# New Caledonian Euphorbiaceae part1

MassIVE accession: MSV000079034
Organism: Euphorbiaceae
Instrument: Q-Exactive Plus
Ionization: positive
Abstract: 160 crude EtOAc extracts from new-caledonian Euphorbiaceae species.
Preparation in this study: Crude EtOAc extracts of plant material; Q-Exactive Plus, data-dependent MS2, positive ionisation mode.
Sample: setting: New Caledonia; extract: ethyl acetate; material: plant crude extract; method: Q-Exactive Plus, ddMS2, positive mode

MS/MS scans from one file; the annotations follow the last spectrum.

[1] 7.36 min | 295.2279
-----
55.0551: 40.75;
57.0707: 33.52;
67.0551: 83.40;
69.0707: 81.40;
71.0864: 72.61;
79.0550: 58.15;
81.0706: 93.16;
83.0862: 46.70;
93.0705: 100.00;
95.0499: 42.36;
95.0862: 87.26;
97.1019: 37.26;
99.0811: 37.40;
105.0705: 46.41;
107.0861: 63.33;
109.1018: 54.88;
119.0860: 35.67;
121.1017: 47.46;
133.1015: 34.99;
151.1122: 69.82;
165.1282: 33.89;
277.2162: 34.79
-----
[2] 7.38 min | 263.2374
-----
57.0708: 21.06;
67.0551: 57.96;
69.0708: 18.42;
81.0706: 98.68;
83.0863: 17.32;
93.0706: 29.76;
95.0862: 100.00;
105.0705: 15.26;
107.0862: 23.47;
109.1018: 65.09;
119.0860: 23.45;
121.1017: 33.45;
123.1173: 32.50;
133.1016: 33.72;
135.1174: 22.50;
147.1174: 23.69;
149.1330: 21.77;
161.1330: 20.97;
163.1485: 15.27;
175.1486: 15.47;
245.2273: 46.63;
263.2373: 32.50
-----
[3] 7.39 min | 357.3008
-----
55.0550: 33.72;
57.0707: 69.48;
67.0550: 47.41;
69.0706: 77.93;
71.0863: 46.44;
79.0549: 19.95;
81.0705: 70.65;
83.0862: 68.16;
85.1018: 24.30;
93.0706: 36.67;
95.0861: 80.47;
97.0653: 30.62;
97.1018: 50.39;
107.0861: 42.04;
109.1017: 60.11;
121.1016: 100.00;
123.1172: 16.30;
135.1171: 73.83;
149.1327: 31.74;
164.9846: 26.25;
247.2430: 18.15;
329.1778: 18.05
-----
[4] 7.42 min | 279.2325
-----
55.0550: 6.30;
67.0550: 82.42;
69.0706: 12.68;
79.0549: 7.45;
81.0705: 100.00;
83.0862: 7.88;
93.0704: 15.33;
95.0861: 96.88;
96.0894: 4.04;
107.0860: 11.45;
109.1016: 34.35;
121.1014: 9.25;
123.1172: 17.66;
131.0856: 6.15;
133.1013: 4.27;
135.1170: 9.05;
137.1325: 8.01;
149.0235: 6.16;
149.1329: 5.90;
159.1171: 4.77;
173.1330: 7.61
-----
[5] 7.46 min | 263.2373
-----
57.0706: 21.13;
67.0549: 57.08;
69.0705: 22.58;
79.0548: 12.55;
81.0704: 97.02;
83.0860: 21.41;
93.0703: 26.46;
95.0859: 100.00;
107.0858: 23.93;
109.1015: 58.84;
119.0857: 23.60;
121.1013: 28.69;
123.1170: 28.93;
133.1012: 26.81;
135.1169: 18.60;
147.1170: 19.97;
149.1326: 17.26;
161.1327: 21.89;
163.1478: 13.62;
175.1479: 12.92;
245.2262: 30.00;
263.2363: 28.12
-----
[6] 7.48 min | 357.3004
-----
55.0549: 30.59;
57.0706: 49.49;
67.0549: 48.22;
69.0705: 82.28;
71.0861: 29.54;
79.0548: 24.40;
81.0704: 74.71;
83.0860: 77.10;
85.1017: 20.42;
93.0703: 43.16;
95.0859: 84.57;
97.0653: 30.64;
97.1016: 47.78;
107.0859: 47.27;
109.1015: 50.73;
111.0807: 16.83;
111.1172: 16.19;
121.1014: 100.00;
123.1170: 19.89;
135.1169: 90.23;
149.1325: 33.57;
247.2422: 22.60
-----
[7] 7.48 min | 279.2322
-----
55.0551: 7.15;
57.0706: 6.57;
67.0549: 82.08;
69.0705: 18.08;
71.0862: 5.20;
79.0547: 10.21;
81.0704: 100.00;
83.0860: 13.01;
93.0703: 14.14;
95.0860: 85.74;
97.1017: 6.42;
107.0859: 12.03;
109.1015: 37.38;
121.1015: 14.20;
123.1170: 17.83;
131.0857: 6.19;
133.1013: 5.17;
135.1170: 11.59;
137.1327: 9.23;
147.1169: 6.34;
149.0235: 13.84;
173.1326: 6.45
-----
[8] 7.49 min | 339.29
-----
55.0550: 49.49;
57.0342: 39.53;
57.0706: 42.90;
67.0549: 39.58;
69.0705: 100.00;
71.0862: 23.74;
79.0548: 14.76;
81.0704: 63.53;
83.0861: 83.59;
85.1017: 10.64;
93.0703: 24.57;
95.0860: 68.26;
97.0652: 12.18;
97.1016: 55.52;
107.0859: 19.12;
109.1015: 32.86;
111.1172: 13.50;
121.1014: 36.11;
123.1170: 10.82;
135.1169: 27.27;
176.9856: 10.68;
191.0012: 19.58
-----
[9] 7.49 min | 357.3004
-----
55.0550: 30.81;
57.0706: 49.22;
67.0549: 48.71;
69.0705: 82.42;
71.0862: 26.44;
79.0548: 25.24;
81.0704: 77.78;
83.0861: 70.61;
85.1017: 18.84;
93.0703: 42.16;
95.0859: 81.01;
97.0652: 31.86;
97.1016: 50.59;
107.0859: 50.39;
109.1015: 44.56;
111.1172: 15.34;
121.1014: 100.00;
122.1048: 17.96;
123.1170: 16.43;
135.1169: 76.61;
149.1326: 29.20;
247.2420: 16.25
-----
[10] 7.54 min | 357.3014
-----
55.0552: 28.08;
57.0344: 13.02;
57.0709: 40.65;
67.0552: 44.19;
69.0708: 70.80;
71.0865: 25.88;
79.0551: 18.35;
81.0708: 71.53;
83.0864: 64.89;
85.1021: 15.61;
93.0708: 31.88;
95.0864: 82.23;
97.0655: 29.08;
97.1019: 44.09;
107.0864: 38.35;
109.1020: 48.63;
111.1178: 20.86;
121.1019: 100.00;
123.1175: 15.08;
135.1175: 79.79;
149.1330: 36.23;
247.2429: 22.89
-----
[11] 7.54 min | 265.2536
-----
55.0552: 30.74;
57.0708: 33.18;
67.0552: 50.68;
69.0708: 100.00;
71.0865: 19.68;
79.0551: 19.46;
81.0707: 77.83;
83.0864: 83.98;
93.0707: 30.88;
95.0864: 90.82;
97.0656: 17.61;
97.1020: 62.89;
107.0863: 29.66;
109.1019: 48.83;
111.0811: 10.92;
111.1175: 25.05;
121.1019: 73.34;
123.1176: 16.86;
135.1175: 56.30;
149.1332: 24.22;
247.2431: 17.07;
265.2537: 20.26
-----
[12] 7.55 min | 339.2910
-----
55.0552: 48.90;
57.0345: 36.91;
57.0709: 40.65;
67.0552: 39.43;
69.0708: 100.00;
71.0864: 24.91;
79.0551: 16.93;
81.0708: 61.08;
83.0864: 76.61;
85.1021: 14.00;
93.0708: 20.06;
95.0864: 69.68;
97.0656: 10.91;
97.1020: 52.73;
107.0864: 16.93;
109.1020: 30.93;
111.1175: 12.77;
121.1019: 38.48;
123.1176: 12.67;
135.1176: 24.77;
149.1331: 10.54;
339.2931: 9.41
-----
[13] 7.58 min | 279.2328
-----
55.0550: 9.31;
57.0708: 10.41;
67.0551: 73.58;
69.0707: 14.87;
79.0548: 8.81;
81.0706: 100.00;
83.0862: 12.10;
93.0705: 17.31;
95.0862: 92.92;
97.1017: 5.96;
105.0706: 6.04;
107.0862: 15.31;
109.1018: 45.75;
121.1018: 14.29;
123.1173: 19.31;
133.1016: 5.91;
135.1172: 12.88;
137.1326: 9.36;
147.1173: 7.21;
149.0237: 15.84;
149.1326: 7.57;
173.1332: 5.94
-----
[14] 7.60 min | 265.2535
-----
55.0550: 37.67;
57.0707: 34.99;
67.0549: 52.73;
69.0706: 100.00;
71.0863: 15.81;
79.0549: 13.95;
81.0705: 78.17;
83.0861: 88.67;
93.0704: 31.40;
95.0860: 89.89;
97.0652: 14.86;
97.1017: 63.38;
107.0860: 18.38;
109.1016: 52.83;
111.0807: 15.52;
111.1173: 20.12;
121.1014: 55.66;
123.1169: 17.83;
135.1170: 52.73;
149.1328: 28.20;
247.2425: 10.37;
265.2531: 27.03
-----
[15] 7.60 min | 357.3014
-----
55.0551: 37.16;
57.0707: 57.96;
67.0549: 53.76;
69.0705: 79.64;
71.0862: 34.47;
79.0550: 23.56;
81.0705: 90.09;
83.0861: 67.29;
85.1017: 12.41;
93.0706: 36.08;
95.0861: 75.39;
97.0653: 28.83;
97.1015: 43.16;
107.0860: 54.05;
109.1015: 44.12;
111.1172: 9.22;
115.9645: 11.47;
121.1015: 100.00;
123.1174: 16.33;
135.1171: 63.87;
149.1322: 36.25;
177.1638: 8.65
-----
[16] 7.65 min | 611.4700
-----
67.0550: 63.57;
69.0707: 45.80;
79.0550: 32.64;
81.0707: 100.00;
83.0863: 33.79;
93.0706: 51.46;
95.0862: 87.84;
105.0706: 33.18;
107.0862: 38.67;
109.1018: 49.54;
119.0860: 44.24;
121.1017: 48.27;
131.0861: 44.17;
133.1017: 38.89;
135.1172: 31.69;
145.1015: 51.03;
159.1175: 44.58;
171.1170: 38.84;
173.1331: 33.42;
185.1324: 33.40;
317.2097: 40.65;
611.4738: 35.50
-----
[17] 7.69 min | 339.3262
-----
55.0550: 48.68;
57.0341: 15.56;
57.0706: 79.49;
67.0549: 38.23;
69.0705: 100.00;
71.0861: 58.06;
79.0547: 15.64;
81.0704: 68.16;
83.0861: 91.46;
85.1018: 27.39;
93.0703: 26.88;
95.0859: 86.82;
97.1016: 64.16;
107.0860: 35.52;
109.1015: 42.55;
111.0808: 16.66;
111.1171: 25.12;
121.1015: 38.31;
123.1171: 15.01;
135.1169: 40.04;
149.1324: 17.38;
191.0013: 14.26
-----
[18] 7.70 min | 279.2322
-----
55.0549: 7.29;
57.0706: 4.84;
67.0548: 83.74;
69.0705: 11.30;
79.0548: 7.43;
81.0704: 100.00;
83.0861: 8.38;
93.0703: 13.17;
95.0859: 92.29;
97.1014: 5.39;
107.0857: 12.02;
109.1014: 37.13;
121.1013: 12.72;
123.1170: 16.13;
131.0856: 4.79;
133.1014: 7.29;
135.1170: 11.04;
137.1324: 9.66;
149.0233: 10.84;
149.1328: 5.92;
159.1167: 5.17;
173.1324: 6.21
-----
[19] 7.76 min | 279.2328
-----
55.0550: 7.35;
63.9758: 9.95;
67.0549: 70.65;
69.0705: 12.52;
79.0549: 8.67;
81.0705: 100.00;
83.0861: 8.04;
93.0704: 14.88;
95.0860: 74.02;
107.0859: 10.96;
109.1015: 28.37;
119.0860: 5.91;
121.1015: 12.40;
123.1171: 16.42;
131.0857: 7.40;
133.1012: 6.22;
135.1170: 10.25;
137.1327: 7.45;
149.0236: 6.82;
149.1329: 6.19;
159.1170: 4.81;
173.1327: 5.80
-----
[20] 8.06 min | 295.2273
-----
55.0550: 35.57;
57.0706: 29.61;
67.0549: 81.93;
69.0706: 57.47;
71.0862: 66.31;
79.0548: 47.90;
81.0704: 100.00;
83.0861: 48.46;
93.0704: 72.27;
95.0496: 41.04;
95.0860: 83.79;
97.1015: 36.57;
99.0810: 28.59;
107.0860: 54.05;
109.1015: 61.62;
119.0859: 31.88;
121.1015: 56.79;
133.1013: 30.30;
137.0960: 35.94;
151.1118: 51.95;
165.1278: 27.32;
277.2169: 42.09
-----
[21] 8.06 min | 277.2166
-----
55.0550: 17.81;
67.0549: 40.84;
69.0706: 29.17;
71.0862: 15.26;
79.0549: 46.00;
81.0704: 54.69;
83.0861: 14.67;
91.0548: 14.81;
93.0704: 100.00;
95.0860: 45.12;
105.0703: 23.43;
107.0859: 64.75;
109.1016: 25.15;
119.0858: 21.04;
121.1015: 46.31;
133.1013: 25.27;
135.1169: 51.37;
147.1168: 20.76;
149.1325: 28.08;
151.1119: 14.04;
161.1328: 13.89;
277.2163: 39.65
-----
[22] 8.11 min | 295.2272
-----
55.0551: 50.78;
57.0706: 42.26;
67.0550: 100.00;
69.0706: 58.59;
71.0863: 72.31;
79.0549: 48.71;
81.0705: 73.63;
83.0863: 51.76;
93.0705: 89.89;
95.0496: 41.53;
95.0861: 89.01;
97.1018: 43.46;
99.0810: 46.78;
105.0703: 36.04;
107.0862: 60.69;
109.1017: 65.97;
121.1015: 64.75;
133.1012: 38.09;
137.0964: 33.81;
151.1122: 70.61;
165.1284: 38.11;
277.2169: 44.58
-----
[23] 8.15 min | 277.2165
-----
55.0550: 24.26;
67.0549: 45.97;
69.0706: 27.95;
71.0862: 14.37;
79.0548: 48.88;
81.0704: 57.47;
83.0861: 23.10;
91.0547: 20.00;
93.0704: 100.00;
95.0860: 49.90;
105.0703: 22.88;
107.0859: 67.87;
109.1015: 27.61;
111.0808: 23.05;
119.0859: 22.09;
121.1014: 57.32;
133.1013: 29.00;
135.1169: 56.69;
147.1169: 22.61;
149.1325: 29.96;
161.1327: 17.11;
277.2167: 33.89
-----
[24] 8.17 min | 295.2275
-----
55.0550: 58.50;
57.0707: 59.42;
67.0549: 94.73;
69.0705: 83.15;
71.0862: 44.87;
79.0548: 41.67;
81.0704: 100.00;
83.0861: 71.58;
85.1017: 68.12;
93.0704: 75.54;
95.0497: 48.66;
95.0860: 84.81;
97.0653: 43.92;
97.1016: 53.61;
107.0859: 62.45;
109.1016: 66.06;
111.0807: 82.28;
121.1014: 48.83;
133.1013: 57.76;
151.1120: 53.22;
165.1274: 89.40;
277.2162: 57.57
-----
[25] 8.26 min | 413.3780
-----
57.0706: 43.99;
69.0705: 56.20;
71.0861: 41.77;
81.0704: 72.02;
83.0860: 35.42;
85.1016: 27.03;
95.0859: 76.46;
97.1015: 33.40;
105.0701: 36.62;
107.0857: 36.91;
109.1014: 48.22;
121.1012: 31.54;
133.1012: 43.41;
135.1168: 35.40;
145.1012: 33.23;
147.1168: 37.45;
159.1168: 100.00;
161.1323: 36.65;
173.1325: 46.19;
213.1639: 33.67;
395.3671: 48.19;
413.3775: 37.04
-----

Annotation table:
1 (295.2279): C18H30O3, seen as [M+H]+: FA 18:3;O.
Annotated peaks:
  55.0551 C4H7+
  57.0707 C4H9+
  67.0551 C5H7+
  69.0707 C5H9+
  71.0864 C5H11+
  79.0550 C6H7+
  81.0706 C6H9+
  83.0862 C6H11+
  93.0705 C7H9+
  95.0499 C6H7O+
  95.0862 C7H11+
  97.1019 C7H13+
  99.0811 C6H11O+
  105.0705 C8H9+
  107.0861 C8H11+
  109.1018 C8H13+
  119.0860 C9H11+
  151.1122 C10H15O+
  165.1282 C11H17O+
  277.2162 C18H29O2+ (H2O lost)
2 (263.2374): Neutral formula C18H30O ([M+H]+); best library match 2,4,6-Tri-tert-butylphenol, SMILES CC(C)(C)c1cc(C(C)(C)C)c(O)c(C(C)(C)C)c1.
Annotated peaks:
  57.0708 C4H9+
  67.0551 C5H7+
  69.0708 C5H9+
  81.0706 C6H9+
  83.0863 C6H11+
  93.0706 C7H9+
  95.0862 C7H11+
  105.0705 C8H9+
  107.0862 C8H11+
  109.1018 C8H13+
  119.0860 C9H11+
  123.1173 C9H15+
  147.1174 C11H15+
  149.1330 C11H17+
  161.1330 C12H17+
  163.1485 C12H19+
  175.1486 C13H19+ (C5H12O lost)
  245.2273 C18H29+ (H2O lost)
  263.2373 C18H31O+ precursor
3 (357.3008): [M+H]+ of MG 18:1, C21H40O4; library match, given at the level the spectrum supports.
Annotated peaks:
  55.0550 C4H7+
  57.0707 C4H9+
  67.0550 C5H7+
  69.0706 C5H9+
  71.0863 C5H11+
  79.0549 C6H7+
  81.0705 C6H9+
  83.0862 C6H11+
  85.1018 C6H13+
  93.0706 C7H9+
  95.0861 C7H11+
  97.0653 C6H9O+
  97.1018 C7H13+
  107.0861 C8H11+
  109.1017 C8H13+
  123.1172 C9H15+
  149.1327 C11H17+
  247.2430 C18H31+
4 (279.2325): FA 18:3, C18H30O2, [M+H]+ (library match). The chain is known only by its carbons and double bonds.
Annotated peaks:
  55.0550 C4H7+
  67.0550 C5H7+
  69.0706 C5H9+
  79.0549 C6H7+
  81.0705 C6H9+
  83.0862 C6H11+
  93.0704 C7H9+
  95.0861 C7H11+
  107.0860 C8H11+
  109.1016 C8H13+
  123.1172 C9H15+
  131.0856 C10H11+
  137.1325 C10H17+
  149.1329 C11H17+
5 (263.2373): FA 18:2, C18H32O2, [M+H-H2O]+ (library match).
Annotated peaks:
  57.0706 C4H9+
  67.0549 C5H7+
  69.0705 C5H9+
  79.0548 C6H7+
  81.0704 C6H9+
  83.0860 C6H11+
  93.0703 C7H9+
  95.0859 C7H11+
  107.0858 C8H11+
  109.1015 C8H13+
  119.0857 C9H11+
  123.1170 C9H15+
  147.1170 C11H15+
  149.1326 C11H17+
  161.1327 C12H17+
  175.1479 C13H19+ (C5H12O lost)
  263.2363 C18H31O+ precursor
6 (357.3004): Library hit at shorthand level: MG 18:1 | C21H40O4 | [M+H]+. Double-bond position and branching are not determined.
Annotated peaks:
  55.0549 C4H7+
  57.0706 C4H9+
  67.0549 C5H7+
  69.0705 C5H9+
  71.0861 C5H11+
  79.0548 C6H7+
  81.0704 C6H9+
  83.0860 C6H11+
  85.1017 C6H13+
  93.0703 C7H9+
  95.0859 C7H11+
  97.0653 C6H9O+
  97.1016 C7H13+
  107.0859 C8H11+
  109.1015 C8H13+
  111.0807 C7H11O+
  111.1172 C8H15+
  123.1170 C9H15+
  149.1325 C11H17+
  247.2422 C18H31+
7 (279.2322): C18H32O3, seen as [M+H-H2O]+: FA 18:2;O.
Annotated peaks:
  55.0551 C4H7+
  57.0706 C4H9+
  67.0549 C5H7+
  69.0705 C5H9+
  71.0862 C5H11+
  79.0547 C6H7+
  81.0704 C6H9+
  83.0860 C6H11+
  93.0703 C7H9+
  95.0860 C7H11+
  97.1017 C7H13+
  107.0859 C8H11+
  109.1015 C8H13+
  123.1170 C9H15+
  131.0857 C10H11+
  137.1327 C10H17+
  147.1169 C11H15+
8 (339.2900): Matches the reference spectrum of MG 18:1: C21H40O4, ion [M+H-H2O]+.
Annotated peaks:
  55.0550 C4H7+
  57.0342 C3H5O+
  57.0706 C4H9+
  67.0549 C5H7+
  69.0705 C5H9+
  71.0862 C5H11+
  79.0548 C6H7+
  81.0704 C6H9+
  83.0861 C6H11+
  85.1017 C6H13+
  93.0703 C7H9+
  95.0860 C7H11+
  97.0652 C6H9O+
  97.1016 C7H13+
  107.0859 C8H11+
  109.1015 C8H13+
  111.1172 C8H15+
  123.1170 C9H15+
9 (357.3004): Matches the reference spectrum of MG 18:1: C21H40O4, ion [M+H]+.
Annotated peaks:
  55.0550 C4H7+
  57.0706 C4H9+
  67.0549 C5H7+
  69.0705 C5H9+
  71.0862 C5H11+
  79.0548 C6H7+
  81.0704 C6H9+
  83.0861 C6H11+
  85.1017 C6H13+
  93.0703 C7H9+
  95.0859 C7H11+
  97.0652 C6H9O+
  97.1016 C7H13+
  107.0859 C8H11+
  109.1015 C8H13+
  111.1172 C8H15+
  123.1170 C9H15+
  149.1326 C11H17+
  247.2420 C18H31+
10 (357.3014): C21H40O4, seen as [M+H]+: MG 18:1.
Annotated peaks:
  55.0552 C4H7+
  57.0344 C3H5O+
  57.0709 C4H9+
  67.0552 C5H7+
  69.0708 C5H9+
  71.0865 C5H11+
  79.0551 C6H7+
  81.0708 C6H9+
  83.0864 C6H11+
  85.1021 C6H13+
  93.0708 C7H9+
  95.0864 C7H11+
  97.0655 C6H9O+
  97.1019 C7H13+
  107.0864 C8H11+
  109.1020 C8H13+
  111.1178 C8H15+
  123.1175 C9H15+
  149.1330 C11H17+
  247.2429 C18H31+
11 (265.2536): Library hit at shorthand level: FA 18:1 | C18H34O2 | [M+H-H2O]+.
Annotated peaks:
  55.0552 C4H7+
  57.0708 C4H9+
  67.0552 C5H7+
  69.0708 C5H9+
  71.0865 C5H11+
  79.0551 C6H7+
  81.0707 C6H9+
  83.0864 C6H11+
  93.0707 C7H9+
  95.0864 C7H11+
  97.0656 C6H9O+
  97.1020 C7H13+
  107.0863 C8H11+
  109.1019 C8H13+
  111.0811 C7H11O+
  111.1175 C8H15+
  123.1176 C9H15+
  149.1332 C11H17+
  247.2431 C18H31+ (H2O lost)
  265.2537 C18H33O+ precursor
12 (339.2910): MG 18:1, C21H40O4, [M+H-H2O]+ (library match).
Annotated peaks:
  55.0552 C4H7+
  57.0345 C3H5O+
  57.0709 C4H9+
  67.0552 C5H7+
  69.0708 C5H9+
  71.0864 C5H11+
  79.0551 C6H7+
  81.0708 C6H9+
  83.0864 C6H11+
  85.1021 C6H13+
  93.0708 C7H9+
  95.0864 C7H11+
  97.0656 C6H9O+
  97.1020 C7H13+
  107.0864 C8H11+
  109.1020 C8H13+
  111.1175 C8H15+
  123.1176 C9H15+
  149.1331 C11H17+
  339.2931 C21H39O3+ precursor
13 (279.2328): [M+H-H2O]+ of FA 18:2;O, C18H32O3; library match, given at the level the spectrum supports.
Annotated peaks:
  55.0550 C4H7+
  57.0708 C4H9+
  67.0551 C5H7+
  69.0707 C5H9+
  79.0548 C6H7+
  81.0706 C6H9+
  83.0862 C6H11+
  93.0705 C7H9+
  95.0862 C7H11+
  97.1017 C7H13+
  105.0706 C8H9+
  107.0862 C8H11+
  109.1018 C8H13+
  123.1173 C9H15+
  137.1326 C10H17+
  147.1173 C11H15+
  149.1326 C11H17+
14 (265.2535): [M+H-H2O]+ of FA 18:1, C18H34O2; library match, given at the level the spectrum supports.
Annotated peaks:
  55.0550 C4H7+
  57.0707 C4H9+
  67.0549 C5H7+
  69.0706 C5H9+
  71.0863 C5H11+
  79.0549 C6H7+
  81.0705 C6H9+
  83.0861 C6H11+
  93.0704 C7H9+
  95.0860 C7H11+
  97.0652 C6H9O+
  97.1017 C7H13+
  107.0860 C8H11+
  109.1016 C8H13+
  111.0807 C7H11O+
  111.1173 C8H15+
  123.1169 C9H15+
  149.1328 C11H17+
  247.2425 C18H31+ (H2O lost)
  265.2531 C18H33O+ precursor
15 (357.3014): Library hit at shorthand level: MG 18:1 | C21H40O4 | [M+H]+.
Annotated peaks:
  55.0551 C4H7+
  57.0707 C4H9+
  67.0549 C5H7+
  69.0705 C5H9+
  71.0862 C5H11+
  79.0550 C6H7+
  81.0705 C6H9+
  83.0861 C6H11+
  85.1017 C6H13+
  93.0706 C7H9+
  95.0861 C7H11+
  97.0653 C6H9O+
  97.1015 C7H13+
  107.0860 C8H11+
  109.1015 C8H13+
  111.1172 C8H15+
  123.1174 C9H15+
  149.1322 C11H17+
16 (611.4700): Not annotated.
17 (339.3262): Lipid FA 22:1 (C22H42O2, [M+H]+), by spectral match.
Annotated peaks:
  55.0550 C4H7+
  57.0341 C3H5O+
  57.0706 C4H9+
  67.0549 C5H7+
  69.0705 C5H9+
  71.0861 C5H11+
  79.0547 C6H7+
  81.0704 C6H9+
  83.0861 C6H11+
  85.1018 C6H13+
  93.0703 C7H9+
  95.0859 C7H11+
  97.1016 C7H13+
  107.0860 C8H11+
  109.1015 C8H13+
  111.0808 C7H11O+
  111.1171 C8H15+
  123.1171 C9H15+
  149.1324 C11H17+
18 (279.2322): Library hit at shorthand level: FA 18:2;O | C18H32O3 | [M+H-H2O]+.
Annotated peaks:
  55.0549 C4H7+
  57.0706 C4H9+
  67.0548 C5H7+
  69.0705 C5H9+
  79.0548 C6H7+
  81.0704 C6H9+
  83.0861 C6H11+
  93.0703 C7H9+
  95.0859 C7H11+
  97.1014 C7H13+
  107.0857 C8H11+
  109.1014 C8H13+
  123.1170 C9H15+
  131.0856 C10H11+
  137.1324 C10H17+
  149.1328 C11H17+
19 (279.2328): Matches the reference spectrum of FA 18:2;O: C18H32O3, ion [M+H-H2O]+.
Annotated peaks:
  55.0550 C4H7+
  67.0549 C5H7+
  69.0705 C5H9+
  79.0549 C6H7+
  81.0705 C6H9+
  83.0861 C6H11+
  93.0704 C7H9+
  95.0860 C7H11+
  107.0859 C8H11+
  109.1015 C8H13+
  119.0860 C9H11+
  123.1171 C9H15+
  131.0857 C10H11+
  137.1327 C10H17+
  149.1329 C11H17+
20 (295.2273): [M+H]+ of FA 18:3;O, C18H30O3; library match, given at the level the spectrum supports. The places of the oxygens and of any double bond are not determined.
Annotated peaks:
  55.0550 C4H7+
  57.0706 C4H9+
  67.0549 C5H7+
  69.0706 C5H9+
  71.0862 C5H11+
  79.0548 C6H7+
  81.0704 C6H9+
  83.0861 C6H11+
  93.0704 C7H9+
  95.0496 C6H7O+
  95.0860 C7H11+
  97.1015 C7H13+
  99.0810 C6H11O+
  107.0860 C8H11+
  109.1015 C8H13+
  119.0859 C9H11+
  137.0960 C9H13O+
  151.1118 C10H15O+
  165.1278 C11H17O+
  277.2169 C18H29O2+ (H2O lost)
21 (277.2166): [M+H]+ of FA 18:4, C18H28O2; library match, given at the level the spectrum supports. Co-elutes with 20, which gives this ion as a fragment: possibly formed in the source.
Annotated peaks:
  55.0550 C4H7+
  67.0549 C5H7+
  69.0706 C5H9+
  71.0862 C5H11+
  79.0549 C6H7+
  81.0704 C6H9+
  83.0861 C6H11+
  91.0548 C7H7+
  93.0704 C7H9+
  95.0860 C7H11+
  105.0703 C8H9+
  107.0859 C8H11+
  109.1016 C8H13+
  119.0858 C9H11+
  147.1168 C11H15+
  149.1325 C11H17+
  151.1119 C10H15O+
  161.1328 C12H17+
  277.2163 C18H29O2+ precursor
22 (295.2272): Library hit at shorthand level: FA 18:3;O | C18H30O3 | [M+H]+.
Annotated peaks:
  55.0551 C4H7+
  57.0706 C4H9+
  67.0550 C5H7+
  69.0706 C5H9+
  71.0863 C5H11+
  79.0549 C6H7+
  81.0705 C6H9+
  83.0863 C6H11+
  93.0705 C7H9+
  95.0496 C6H7O+
  95.0861 C7H11+
  97.1018 C7H13+
  99.0810 C6H11O+
  105.0703 C8H9+
  107.0862 C8H11+
  109.1017 C8H13+
  137.0964 C9H13O+
  151.1122 C10H15O+
  165.1284 C11H17O+
  277.2169 C18H29O2+ (H2O lost)
23 (277.2165): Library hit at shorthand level: FA 18:4 | C18H28O2 | [M+H]+. May be an in-source fragment of 22.
Annotated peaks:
  55.0550 C4H7+
  67.0549 C5H7+
  69.0706 C5H9+
  71.0862 C5H11+
  79.0548 C6H7+
  81.0704 C6H9+
  83.0861 C6H11+
  91.0547 C7H7+
  93.0704 C7H9+
  95.0860 C7H11+
  105.0703 C8H9+
  107.0859 C8H11+
  109.1015 C8H13+
  111.0808 C7H11O+
  119.0859 C9H11+
  147.1169 C11H15+
  149.1325 C11H17+
  161.1327 C12H17+
  277.2167 C18H29O2+ precursor
24 (295.2275): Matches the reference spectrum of FA 18:3;O: C18H30O3, ion [M+H]+.
Annotated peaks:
  55.0550 C4H7+
  57.0707 C4H9+
  67.0549 C5H7+
  69.0705 C5H9+
  71.0862 C5H11+
  79.0548 C6H7+
  81.0704 C6H9+
  83.0861 C6H11+
  85.1017 C6H13+
  93.0704 C7H9+
  95.0497 C6H7O+
  95.0860 C7H11+
  97.0653 C6H9O+
  97.1016 C7H13+
  107.0859 C8H11+
  109.1016 C8H13+
  151.1120 C10H15O+
  165.1274 C11H17O+
  277.2162 C18H29O2+ (H2O lost)
25 (413.3780): Unknown.
